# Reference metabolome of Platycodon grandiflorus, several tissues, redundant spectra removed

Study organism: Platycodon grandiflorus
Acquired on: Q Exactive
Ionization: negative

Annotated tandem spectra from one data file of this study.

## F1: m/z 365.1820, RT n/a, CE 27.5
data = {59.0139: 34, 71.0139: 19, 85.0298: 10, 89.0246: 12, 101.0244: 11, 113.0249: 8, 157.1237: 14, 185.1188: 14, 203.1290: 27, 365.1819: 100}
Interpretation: Composition C16H29O9-; not identified further. Estimated probability 1.00.
Assigned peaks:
365.1819 C16H29O9- (precursor)
203.1290 C10H19O4-
185.1188 C10H17O3-
157.1237 C9H17O2-
113.0249 C5H5O3-
101.0244 C4H5O3-
89.0246 C3H5O3-
85.0298 C4H5O2-
71.0139 C3H3O2-
59.0139 C2H3O2-

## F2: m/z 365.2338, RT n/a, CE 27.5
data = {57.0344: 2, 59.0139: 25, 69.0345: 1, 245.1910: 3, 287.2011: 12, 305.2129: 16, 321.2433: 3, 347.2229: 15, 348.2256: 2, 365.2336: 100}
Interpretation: Composition C21H33O5-; not identified further. Estimated probability 1.00.
Assigned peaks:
365.2336 C21H33O5- (precursor)
347.2229 C21H31O4- loss of H2O
321.2433 C20H33O3- loss of CO2
305.2129 C19H29O3- loss of C2H4O2
245.1910 C17H25O-
69.0345 C4H5O-
59.0139 C2H3O2-
57.0344 C3H5O-

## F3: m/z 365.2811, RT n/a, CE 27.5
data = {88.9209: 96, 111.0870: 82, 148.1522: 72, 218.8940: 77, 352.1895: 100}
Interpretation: No annotation.
